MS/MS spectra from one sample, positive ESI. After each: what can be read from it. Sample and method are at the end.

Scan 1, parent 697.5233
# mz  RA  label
146.982  0.9
474.464  0.9
514.457  22.6
638.449  39.8  C34H66NNaO6P+ (loss of C3H9N)
697.523  100.0  precursor
What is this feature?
[M+Na]+ of SM 32:1;O2, C37H75N2O6P. Confidence 0.96. Observed at 5.0 min.

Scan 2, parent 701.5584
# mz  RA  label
86.098  2.8
125.000  6.7  C2H6O4P+
184.073  79.5  C5H15NO4P+
184.961  1.8
683.546  14.3  C39H76N2O5P+ (loss of H2O)
699.320  5.7
701.555  100.0  precursor
What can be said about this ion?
Lipid: SM 34:2;O2 (C39H77N2O6P, [M+H]+). Observed at 5.2 min.

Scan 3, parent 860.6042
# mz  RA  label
262.253  11.3  C18H32N+
264.268  2.9  C18H34N+
280.267  1.8
413.269  2.5
414.264  1.9
470.330  1.9
488.477  1.4
500.485  7.7  C34H62NO+
518.491  64.4  C34H64NO2+
536.500  10.2
680.544  3.5
698.566  1.6
802.529  2.0
842.600  68.8  C46H84NO12+ (loss of H2O)
860.602  100.0  precursor
Identity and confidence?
Level 3: C46H85NO13 | [M+H]+ | Hex2Cer 18:2;O2/16:0 or isomer. Double-bond positions are not determined. Observed at 5.3 min.

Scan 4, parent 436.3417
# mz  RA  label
57.071  1.5
71.088  2.7
88.114  1.9
113.134  1.8
149.023  70.4  C8H5O3+
167.034  10.6  C8H7O4+
261.147  3.2
279.149  3.6
279.164  7.0
353.213  3.8
390.037  1.4
391.284  65.2  C24H39O4+ (loss of C2H7N)
419.317  7.0  C26H43O4+ (loss of NH3)
436.342  100.0  precursor
What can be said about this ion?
Ion C26H46NO4+, likely [M+NH4]+ of C26H42O4; structure open. Class: Benzene and substituted derivatives. Confidence 0.94. Observed at 5.4 min.

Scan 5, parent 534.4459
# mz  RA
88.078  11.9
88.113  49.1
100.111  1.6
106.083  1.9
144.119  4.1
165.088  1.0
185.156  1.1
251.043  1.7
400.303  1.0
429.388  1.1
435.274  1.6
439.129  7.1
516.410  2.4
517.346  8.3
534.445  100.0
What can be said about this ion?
No confident match or formula. Observed at 5.4 min.

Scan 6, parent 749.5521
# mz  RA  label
184.073  4.4
185.076  1.4
186.079  0.6
526.497  0.6
528.479  0.6
566.487  13.8
652.476  0.5
690.483  21.6  C38H70NNaO6P+ (loss of C3H9N)
690.563  2.3
691.561  20.7
711.540  2.7
719.518  1.5
749.552  100.0  precursor
Annotation?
Ion C41H79N2NaO6P+, likely [M+Na]+ of C41H79N2O6P; structure open. Confidence 0.96. Observed at 5.4 min.

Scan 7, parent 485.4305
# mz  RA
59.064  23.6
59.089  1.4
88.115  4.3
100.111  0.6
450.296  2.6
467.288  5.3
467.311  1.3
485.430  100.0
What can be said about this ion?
No confident match or formula. Observed at 5.5 min.

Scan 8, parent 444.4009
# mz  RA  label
57.075  2.9
71.091  2.8
81.072  2.0
100.115  2.1
121.102  6.2  C9H13+
139.113  14.8  C9H15O+
185.118  92.3  C10H17O3+
203.130  7.6
269.203  2.1
297.244  12.9
315.187  2.3
315.253  20.7  C18H35O4+
427.301  5.1
427.379  100.0  C26H51O4+ (loss of NH3)
427.418  2.0
444.401  24.2  precursor
What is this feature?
Ion C26H54NO4+, likely [M+NH4]+ of C26H50O4; structure open. Confidence 1.00. Observed at 5.6 min.
Candidates for C26H50O4 [M+NH4]+, with the chance of each: 0.30 Dioctyl sebacate, CCCCCCCCOC(=O)CCCCCCCCC(=O)OCCCCCCCC | 0.09 bis (2ethylhexyl) sebacate, CCCCC(CC)COC(=O)CCCCCCCCC(=O)OCC(CC)CCCC | 0.07 bis(6-methylheptyl) decanedioate, CC(C)CCCCCOC(=O)CCCCCCCCC(=O)OCCCCCC(C)C | 0.54 none of these

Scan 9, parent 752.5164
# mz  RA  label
146.982  1.4  C2H5NaO4P+
547.470  2.7
569.453  10.1
693.444  12.5  C37H67NaO8P+ (loss of C3H9N)
752.519  100.0  precursor
Annotation?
Ion C40H76NNaO8P+, likely [M+Na]+ of C40H76NO8P; structure open. Confidence 0.98. Observed at 5.6 min.

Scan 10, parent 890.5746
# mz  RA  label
184.072  2.7
327.287  4.8
610.320  15.7
613.516  100.0
808.502  8.5  C40H75NO13P+ (loss of C6H10)
828.488  15.0
831.573  2.4
832.569  16.0  C44H83NO11P+ (loss of C2H2O2)
873.547  15.9  C46H82O13P+ (loss of NH3)
890.567  50.7  precursor
Identity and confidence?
Lipid: PI 37:4 (C46H81O13P, [M+NH4]+). Sum composition; the individual chains are not resolved. Observed at 5.6 min.

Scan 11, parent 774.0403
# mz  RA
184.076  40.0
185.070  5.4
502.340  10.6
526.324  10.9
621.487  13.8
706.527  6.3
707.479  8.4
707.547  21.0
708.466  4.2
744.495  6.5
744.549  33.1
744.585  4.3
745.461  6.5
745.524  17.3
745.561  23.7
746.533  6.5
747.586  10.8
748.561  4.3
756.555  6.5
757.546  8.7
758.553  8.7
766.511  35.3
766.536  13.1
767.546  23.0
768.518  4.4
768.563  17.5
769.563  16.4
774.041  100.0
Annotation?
No annotation. Observed at 5.9 min.

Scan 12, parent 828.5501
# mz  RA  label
146.981  0.5
184.072  0.9
623.505  1.0
645.483  12.2
769.474  13.7  C43H71NaO8P+ (loss of C3H9N)
770.555  1.5
828.547  100.0  precursor
Identity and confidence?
Ion C46H80NNaO8P+, likely [M+Na]+ of C46H80NO8P; structure open. Confidence 0.92. Observed at 5.9 min.

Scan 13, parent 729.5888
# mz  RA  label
86.099  3.1
125.001  7.5  C2H6O4P+
166.064  1.6
184.073  72.4  C5H15NO4P+
184.857  3.5
184.963  4.6
185.168  3.4
528.514  1.5
711.579  16.4  C41H80N2O5P+ (loss of H2O)
727.264  7.0
729.587  100.0  precursor
Best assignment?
SM 36:2;O2, C41H81N2O6P, [M+H]+; sphingomyelin by its class-specific fragments. Only the total of carbons and double bonds is known. Observed at 5.9 min.

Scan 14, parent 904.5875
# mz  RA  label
341.305  6.3  C21H41O3+
627.533  100.0  C41H71O4+
887.563  16.7  C47H84O13P+ (loss of NH3)
904.588  15.1  precursor
What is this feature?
Ion C47H87NO13P+, likely [M+NH4]+ of C47H83O13P; structure open. Confidence 0.99. Observed at 5.9 min.

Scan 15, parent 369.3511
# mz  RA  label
81.072  4.9
95.087  5.5
105.071  3.0  C8H9+
109.102  5.7  C8H13+
119.086  4.9  C9H11+
121.102  4.0  C9H13+
123.118  3.7  C9H15+
133.101  5.6  C10H13+
135.117  10.6  C10H15+
147.117  19.6  C11H15+
149.133  7.3  C11H17+
161.133  18.6  C12H17+
163.149  3.1  C12H19+
175.149  9.3  C13H19+
189.165  5.7  C14H21+
201.164  3.4  C15H21+
203.180  5.2  C15H23+
215.180  7.1  C16H23+
217.195  3.1  C16H25+
219.212  3.2  C16H27+
229.196  4.3  C17H25+
233.227  5.4  C17H29+
243.212  8.0  C18H27+
257.226  5.2  C19H29+
259.243  6.2  C19H31+
273.257  4.1  C20H33+ (loss of C7H12)
287.274  5.4  C21H35+ (loss of C6H10)
369.352  100.0  precursor
What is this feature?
The ion is C27H45+. Confidence 1.00. Observed at 5.9 min.

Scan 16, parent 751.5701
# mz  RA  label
146.983  0.9
528.515  1.0
546.522  0.9
568.506  21.6
692.497  37.5  C38H72NNaO6P+ (loss of C3H9N)
749.171  1.3
751.569  100.0  precursor
Which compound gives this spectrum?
[M+Na]+ of SM 36:2;O2, C41H81N2O6P. Confidence 0.96. Observed at 6.0 min.

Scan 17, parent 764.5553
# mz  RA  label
184.073  15.7  C5H15NO4P+
337.273  1.0  C21H37O3+
339.291  1.3  C21H39O3+
579.536  0.9
623.502  25.4
706.540  0.7
706.591  1.2
764.554  100.0  precursor
Identity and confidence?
Level 3: PC O-36:6 | C44H78NO7P | [M+H]+. Only the total of carbons and double bonds is known. Observed at 6.0 min.

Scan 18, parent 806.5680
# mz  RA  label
86.098  1.3
125.000  2.9  C2H6O4P+
166.063  0.6
184.072  26.9  C5H15NO4P+
184.858  2.1
184.965  1.2
185.064  2.0
185.168  1.6
478.329  0.7
496.339  2.1
550.329  1.0
623.501  0.7
803.995  7.0
806.564  100.0  precursor
What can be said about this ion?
Level 3: PC 38:6 | C46H80NO8P | [M+H]+. Only the total of carbons and double bonds is known. Observed at 6.0 min.

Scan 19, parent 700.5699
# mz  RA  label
252.269  3.1
264.269  42.2  C18H34N+
282.279  4.0  C18H36NO+
490.496  2.3
502.498  12.3  C34H64NO+
504.512  2.5
520.509  47.9  C34H66NO2+
538.520  7.1  C34H68NO3+
682.562  100.0  C40H76NO7+ (loss of H2O)
700.572  46.9  precursor
Identity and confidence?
Lipid: HexCer 18:1;O2/16:0 (C40H77NO8, [M+H]+). Observed at 6.1 min.

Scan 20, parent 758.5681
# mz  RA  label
86.098  1.5  C5H12N+
125.000  3.6  C2H6O4P+
166.063  0.7
184.072  30.2  C5H15NO4P+
184.858  2.7
184.966  1.5
185.064  2.4
185.167  1.7
478.328  0.7
496.338  2.7  C24H51NO7P+
502.327  1.0
575.503  0.9
756.148  6.8
758.563  100.0  precursor
Annotation?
Fragments are those of a phosphatidylcholine. Mass fits PC 34:2, C42H80NO8P, as [M+H]+. Sum composition; the individual chains are not resolved. Observed at 6.2 min.

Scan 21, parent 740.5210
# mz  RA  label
313.274  15.1  C19H37O3+
599.501  100.0  C39H67O4+
740.518  39.8  precursor
What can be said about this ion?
Lipid: PE 36:4 (C41H74NO8P, [M+H]+). Only the total of carbons and double bonds is known. Observed at 6.3 min.

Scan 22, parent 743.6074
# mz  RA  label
184.074  31.7  C5H15NO4P+
314.278  0.8
600.505  4.1
601.507  3.0  C34H70N2O4P+
602.512  15.4
725.596  1.2
743.602  100.0  precursor
What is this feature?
[M+H]+ of SM 37:2;O2, C42H83N2O6P (rule-based lipid annotation). Observed at 6.3 min.

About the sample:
Sample origin: Homo sapiens
Run details: clinical group: healthy control; method: reversed-phase LC-MS, positive mode, QTOF; material: plasma; treatment: rest
Project: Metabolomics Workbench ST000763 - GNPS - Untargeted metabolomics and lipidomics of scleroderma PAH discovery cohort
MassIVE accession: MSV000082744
